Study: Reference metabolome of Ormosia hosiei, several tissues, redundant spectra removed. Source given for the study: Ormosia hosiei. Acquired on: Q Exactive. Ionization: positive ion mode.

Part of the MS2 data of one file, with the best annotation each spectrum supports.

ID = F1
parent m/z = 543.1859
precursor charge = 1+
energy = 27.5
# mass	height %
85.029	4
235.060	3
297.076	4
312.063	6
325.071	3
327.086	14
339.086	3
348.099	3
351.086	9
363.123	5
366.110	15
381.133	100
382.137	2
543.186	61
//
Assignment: C28H31O11+; most likely C28H30O11 as [M+H]+. No structure assigned.
Assigned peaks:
297.076 C17H13O5+
327.086 C18H15O6+
351.086 C20H15O6+
363.123 C22H19O5+
366.110 C21H18O6+•
381.133 C22H21O6+
543.186 precursor

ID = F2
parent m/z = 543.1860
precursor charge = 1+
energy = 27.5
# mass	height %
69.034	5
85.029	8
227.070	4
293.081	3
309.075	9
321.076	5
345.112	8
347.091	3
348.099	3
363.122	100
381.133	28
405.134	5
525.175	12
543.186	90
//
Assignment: C28H31O11+; most likely C28H30O11 as [M+H]+. No structure assigned.
Assigned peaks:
69.034 C4H5O+
85.029 C4H5O2+
227.070 C14H11O3+
309.075 C18H13O5+
321.076 C19H13O5+
345.112 C22H17O4+
363.122 C22H19O5+
381.133 C22H21O6+
405.134 C24H21O6+
525.175 C28H29O10+
543.186 precursor

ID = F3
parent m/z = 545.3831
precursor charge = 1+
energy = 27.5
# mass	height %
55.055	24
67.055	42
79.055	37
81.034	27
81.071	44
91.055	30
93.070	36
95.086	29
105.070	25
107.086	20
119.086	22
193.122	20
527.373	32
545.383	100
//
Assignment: Ion formula C33H53O6+; adduct and structure open.
Assigned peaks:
55.055 C4H7+
67.055 C5H7+
79.055 C6H7+
81.034 C5H5O+
81.071 C6H9+
91.055 C7H7+
93.070 C7H9+
95.086 C7H11+
105.070 C8H9+
107.086 C8H11+
119.086 C9H11+
193.122 C12H17O2+
527.373 C33H51O5+
545.383 precursor

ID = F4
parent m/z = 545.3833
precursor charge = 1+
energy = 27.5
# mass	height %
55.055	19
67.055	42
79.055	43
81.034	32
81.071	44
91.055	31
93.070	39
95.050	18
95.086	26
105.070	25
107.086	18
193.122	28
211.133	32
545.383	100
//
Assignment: Ion formula C33H53O6+; adduct and structure open.
Assigned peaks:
55.055 C4H7+
67.055 C5H7+
79.055 C6H7+
81.034 C5H5O+
81.071 C6H9+
91.055 C7H7+
93.070 C7H9+
95.050 C6H7O+
95.086 C7H11+
105.070 C8H9+
107.086 C8H11+
193.122 C12H17O2+
211.133 C12H19O3+
545.383 precursor

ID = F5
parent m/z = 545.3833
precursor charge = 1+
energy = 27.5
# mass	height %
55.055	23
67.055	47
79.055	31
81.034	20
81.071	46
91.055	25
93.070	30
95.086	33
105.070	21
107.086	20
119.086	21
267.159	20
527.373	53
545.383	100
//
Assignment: Ion formula C33H53O6+; adduct and structure open.
Assigned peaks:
55.055 C4H7+
67.055 C5H7+
79.055 C6H7+
81.034 C5H5O+
81.071 C6H9+
91.055 C7H7+
93.070 C7H9+
95.086 C7H11+
105.070 C8H9+
107.086 C8H11+
119.086 C9H11+
267.159 C15H23O4+
527.373 C33H51O5+
545.383 precursor

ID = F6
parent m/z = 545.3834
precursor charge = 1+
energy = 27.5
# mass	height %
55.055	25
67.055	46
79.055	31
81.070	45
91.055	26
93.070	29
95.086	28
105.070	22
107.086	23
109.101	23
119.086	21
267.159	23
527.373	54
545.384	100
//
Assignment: Ion formula C33H53O6+; adduct and structure open.
Assigned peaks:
55.055 C4H7+
67.055 C5H7+
79.055 C6H7+
81.070 C6H9+
91.055 C7H7+
93.070 C7H9+
95.086 C7H11+
105.070 C8H9+
107.086 C8H11+
109.101 C8H13+
119.086 C9H11+
267.159 C15H23O4+
527.373 C33H51O5+
545.384 precursor

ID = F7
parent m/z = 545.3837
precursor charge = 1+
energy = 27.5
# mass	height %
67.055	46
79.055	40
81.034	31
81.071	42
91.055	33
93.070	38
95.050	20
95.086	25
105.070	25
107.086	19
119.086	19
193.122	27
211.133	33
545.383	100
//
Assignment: Ion formula C33H53O6+; adduct and structure open.
Assigned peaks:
67.055 C5H7+
79.055 C6H7+
81.034 C5H5O+
81.071 C6H9+
91.055 C7H7+
93.070 C7H9+
95.050 C6H7O+
95.086 C7H11+
105.070 C8H9+
107.086 C8H11+
119.086 C9H11+
193.122 C12H17O2+
211.133 C12H19O3+
545.383 precursor

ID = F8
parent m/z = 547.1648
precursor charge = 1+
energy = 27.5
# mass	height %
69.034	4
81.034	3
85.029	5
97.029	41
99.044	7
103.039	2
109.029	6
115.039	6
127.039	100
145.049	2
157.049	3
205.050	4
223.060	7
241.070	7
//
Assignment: Ion formula C23H31O15+; adduct and structure open.
Assigned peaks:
85.029 C4H5O2+
97.029 C5H5O2+
99.044 C5H7O2+
109.029 C6H5O2+
115.039 C5H7O3+
127.039 C6H7O3+
223.060 C11H11O5+
241.070 C11H13O6+

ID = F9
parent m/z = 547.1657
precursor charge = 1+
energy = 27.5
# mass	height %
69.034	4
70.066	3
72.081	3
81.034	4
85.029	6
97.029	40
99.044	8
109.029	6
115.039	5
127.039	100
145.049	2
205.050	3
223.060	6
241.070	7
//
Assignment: Ion formula C23H31O15+; adduct and structure open.
Assigned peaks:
69.034 C4H5O+
85.029 C4H5O2+
97.029 C5H5O2+
99.044 C5H7O2+
109.029 C6H5O2+
115.039 C5H7O3+
127.039 C6H7O3+
223.060 C11H11O5+
241.070 C11H13O6+

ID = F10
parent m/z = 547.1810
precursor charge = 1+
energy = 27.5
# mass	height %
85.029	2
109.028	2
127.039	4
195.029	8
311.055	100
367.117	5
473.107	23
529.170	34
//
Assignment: C27H31O12+; most likely C27H30O12 as [M+H]+. No structure assigned.
Assigned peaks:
195.029 C9H7O5+
311.055 C17H11O6+
367.117 C21H19O6+
473.107 C23H21O11+
529.170 C27H29O11+

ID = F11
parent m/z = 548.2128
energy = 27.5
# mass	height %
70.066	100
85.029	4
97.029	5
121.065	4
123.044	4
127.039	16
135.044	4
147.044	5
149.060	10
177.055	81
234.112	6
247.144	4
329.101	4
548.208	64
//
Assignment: No confident match or formula.

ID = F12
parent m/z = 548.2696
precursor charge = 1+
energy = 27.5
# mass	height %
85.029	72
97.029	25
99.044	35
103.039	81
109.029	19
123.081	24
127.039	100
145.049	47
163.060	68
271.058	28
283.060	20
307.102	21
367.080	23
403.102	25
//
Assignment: C25H42NO12+; most likely C25H38O12 as [M+NH4]+. No structure assigned.
Assigned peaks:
85.029 C4H5O2+
97.029 C5H5O2+
99.044 C5H7O2+
103.039 C4H7O3+
109.029 C6H5O2+
123.081 C8H11O+
127.039 C6H7O3+
145.049 C6H9O4+
163.060 C6H11O5+
283.060 C16H11O5+
307.102 C12H19O9+
Candidates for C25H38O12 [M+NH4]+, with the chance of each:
CC1=CC(=O)CC(C)(C)C1(O)C=CC(C)OC1OC(COC(=O)CC(C)(O)CC(=O)O)C(O)C(O)C1O 13%
something else 87%
